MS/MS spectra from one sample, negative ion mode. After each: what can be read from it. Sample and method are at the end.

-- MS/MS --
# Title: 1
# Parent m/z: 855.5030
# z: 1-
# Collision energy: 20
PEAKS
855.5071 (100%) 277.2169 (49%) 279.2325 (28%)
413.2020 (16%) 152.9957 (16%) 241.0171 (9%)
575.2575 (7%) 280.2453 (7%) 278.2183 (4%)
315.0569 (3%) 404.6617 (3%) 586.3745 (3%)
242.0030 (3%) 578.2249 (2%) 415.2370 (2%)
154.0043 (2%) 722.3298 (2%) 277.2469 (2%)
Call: [M-H]- of PI 36:5, C45H77O13P. Eluted at 3.4 min.
Peaks: 855.5071 C45H76O13P- precursor | 279.2325 C18H31O2- | 277.2169 C18H29O2- | 152.9957 C3H6O5P-

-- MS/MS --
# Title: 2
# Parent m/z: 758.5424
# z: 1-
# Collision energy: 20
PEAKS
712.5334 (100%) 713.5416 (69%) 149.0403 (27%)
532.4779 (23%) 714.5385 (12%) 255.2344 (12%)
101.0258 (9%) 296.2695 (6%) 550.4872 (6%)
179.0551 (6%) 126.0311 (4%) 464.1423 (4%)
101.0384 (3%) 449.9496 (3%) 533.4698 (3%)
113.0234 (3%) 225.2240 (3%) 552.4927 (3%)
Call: Composition C41H76NO11-; not identified further. Eluted at 3.8 min.
Peaks: 713.5416 C40H75NO9-• | 712.5334 C40H74NO9- (loss of CH2O2) | 550.4872 C34H64NO4- | 255.2344 C16H31O2- | 179.0551 C6H11O6-

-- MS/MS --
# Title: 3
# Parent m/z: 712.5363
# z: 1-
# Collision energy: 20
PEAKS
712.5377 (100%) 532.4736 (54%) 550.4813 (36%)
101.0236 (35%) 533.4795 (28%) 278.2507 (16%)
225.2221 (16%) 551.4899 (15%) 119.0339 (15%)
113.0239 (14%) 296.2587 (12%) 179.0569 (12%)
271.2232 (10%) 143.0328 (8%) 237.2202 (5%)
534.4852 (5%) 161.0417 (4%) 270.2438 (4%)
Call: Composition C40H74NO9-; not identified further. May be an in-source fragment of scan 2. Eluted at 3.8 min.
Peaks: 712.5377 C40H74NO9- precursor | 550.4813 C34H64NO4- | 533.4795 C31H65O6- | 532.4736 C34H62NO3- | 296.2587 C18H34NO2- | 270.2438 C16H32NO2- | 225.2221 C15H29O- | 179.0569 C6H11O6- | 113.0239 C5H5O3- | 101.0236 C4H5O3-

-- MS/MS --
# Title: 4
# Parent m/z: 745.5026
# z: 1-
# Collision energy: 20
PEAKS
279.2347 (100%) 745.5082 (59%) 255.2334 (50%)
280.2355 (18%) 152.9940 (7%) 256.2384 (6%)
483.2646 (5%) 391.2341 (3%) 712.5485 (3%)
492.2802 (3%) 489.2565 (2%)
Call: Lipid PG 16:0_18:2 (C40H75O10P, [M-H]-), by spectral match. Chain lengths come from the fragments; sn-positions and double-bond positions are open. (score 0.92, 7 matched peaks). Eluted at 3.8 min.
Peaks: 745.5082 C40H74O10P- precursor | 255.2334 C16H31O2-

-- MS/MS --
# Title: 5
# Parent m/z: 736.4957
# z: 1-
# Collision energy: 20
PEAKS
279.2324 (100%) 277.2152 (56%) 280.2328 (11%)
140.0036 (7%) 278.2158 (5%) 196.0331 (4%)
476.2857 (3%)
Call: Likely formula C41H72NO8P ([M-H]-, ion C41H71NO8P-). Eluted at 3.8 min.
Peaks: 279.2324 C18H31O2-

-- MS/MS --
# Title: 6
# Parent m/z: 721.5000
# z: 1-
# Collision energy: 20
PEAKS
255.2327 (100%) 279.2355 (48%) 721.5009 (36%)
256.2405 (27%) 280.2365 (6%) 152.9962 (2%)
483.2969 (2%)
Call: PG 16:0_16:0, C38H75O10P, [M-H]-; phosphatidylglycerol (or its isomer BMP) by its class-specific fragments. Eluted at 4.0 min.
Peaks: 721.5009 C38H74O10P- precursor | 255.2327 C16H31O2-

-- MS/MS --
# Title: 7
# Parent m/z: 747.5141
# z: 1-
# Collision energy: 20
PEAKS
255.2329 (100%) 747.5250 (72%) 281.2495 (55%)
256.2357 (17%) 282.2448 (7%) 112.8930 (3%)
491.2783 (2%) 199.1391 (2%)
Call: phosphatidylglycerol (or its isomer BMP); PG 16:0_18:1; C40H77O10P; [M-H]-. Eluted at 4.0 min.
Peaks: 747.5250 C40H76O10P- precursor | 281.2495 C18H33O2- | 255.2329 C16H31O2-

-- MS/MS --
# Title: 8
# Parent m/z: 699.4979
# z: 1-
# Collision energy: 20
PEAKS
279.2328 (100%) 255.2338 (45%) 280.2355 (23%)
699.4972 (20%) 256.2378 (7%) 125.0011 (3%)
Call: Likely formula C39H73O8P ([M-H]-, ion C39H72O8P-). Eluted at 4.1 min.
Possible structures for C39H73O8P [M-H]- (probability): 0.30 CCCCCC=CCC=CCCCCCCCC(=O)OCC(COP(=O)(O)OCC)OC(=O)CCCCCCCCCCCCCCC | 0.29 1-palmitoyl-2-linoleoyl-glycero-3-phosphoethanol, CCCCCC=CCC=CCCCCCCCC(=O)OC(COC(=O)CCCCCCCCCCCCCCC)COP(=O)(O)OCC | 0.06 CCCCC=CCC=CCCCCCCCC(=O)OC(COC(=O)CCCCCCCCCCCCCCCC)COP(=O)(O)OCC | 0.05 CCCCCC=CCC=CCCCCCCCC(=O)OC(COC(=O)C(C)CCCCCCCCCCCCC)COP(=O)(O)OCC | 0.30 other
Peaks: 699.4972 C39H72O8P- precursor | 279.2328 C18H31O2- | 255.2338 C16H31O2-

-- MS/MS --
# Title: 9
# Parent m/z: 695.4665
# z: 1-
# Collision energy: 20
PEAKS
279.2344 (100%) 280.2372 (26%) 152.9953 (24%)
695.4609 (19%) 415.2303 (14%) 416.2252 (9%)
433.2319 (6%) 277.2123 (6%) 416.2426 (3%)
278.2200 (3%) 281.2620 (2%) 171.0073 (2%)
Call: Lipid: PA 18:2_18:2 (C39H69O8P, [M-H]-). Eluted at 4.1 min.
Peaks: 695.4609 C39H68O8P- precursor | 279.2344 C18H31O2- | 152.9953 C3H6O5P-

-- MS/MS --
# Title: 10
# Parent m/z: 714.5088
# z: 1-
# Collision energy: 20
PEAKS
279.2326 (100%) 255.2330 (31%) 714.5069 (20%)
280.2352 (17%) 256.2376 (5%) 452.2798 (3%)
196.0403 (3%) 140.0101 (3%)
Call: Likely formula C39H74NO8P ([M-H]-, ion C39H73NO8P-). Eluted at 4.2 min.
Peaks: 714.5069 C39H73NO8P- precursor | 279.2326 C18H31O2- | 255.2330 C16H31O2-

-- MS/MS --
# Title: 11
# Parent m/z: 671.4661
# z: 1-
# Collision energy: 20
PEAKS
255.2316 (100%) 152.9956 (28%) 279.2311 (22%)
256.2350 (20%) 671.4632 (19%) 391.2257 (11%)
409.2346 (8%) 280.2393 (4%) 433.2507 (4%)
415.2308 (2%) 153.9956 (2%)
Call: Level 3: PA 16:0_18:2 | C37H69O8P | [M-H]-. Eluted at 4.3 min.
Peaks: 671.4632 C37H68O8P- precursor | 409.2346 C19H38O7P- | 391.2257 C19H36O6P- | 255.2316 C16H31O2- | 152.9956 C3H6O5P-

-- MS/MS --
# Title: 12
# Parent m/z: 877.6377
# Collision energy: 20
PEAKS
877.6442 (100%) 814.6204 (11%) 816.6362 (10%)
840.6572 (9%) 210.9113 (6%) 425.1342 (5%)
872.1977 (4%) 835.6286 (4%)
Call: No confident match or formula. Eluted at 4.8 min.

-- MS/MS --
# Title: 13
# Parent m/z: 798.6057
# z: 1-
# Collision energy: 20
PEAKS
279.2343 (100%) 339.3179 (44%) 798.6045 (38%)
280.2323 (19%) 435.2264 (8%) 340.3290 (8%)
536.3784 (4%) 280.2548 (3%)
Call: Likely formula C45H86NO8P ([M-H]-, ion C45H85NO8P-). Eluted at 5.6 min.
Peaks: 798.6045 C45H85NO8P- precursor | 279.2343 C18H31O2-

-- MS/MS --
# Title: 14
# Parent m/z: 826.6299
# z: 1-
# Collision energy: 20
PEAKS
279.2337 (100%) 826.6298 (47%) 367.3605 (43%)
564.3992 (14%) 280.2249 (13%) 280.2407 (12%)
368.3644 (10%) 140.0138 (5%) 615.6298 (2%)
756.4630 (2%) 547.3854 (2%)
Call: Composition C47H89NO8P-; not identified further. Eluted at 6.1 min.
Peaks: 826.6298 C47H89NO8P- precursor | 279.2337 C18H31O2-

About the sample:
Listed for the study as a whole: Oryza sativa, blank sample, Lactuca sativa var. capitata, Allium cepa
MS platform: Waters Xevo G2 Q-Tof
Run details: tissue: fruit; organism: Lindera praecox
Dataset: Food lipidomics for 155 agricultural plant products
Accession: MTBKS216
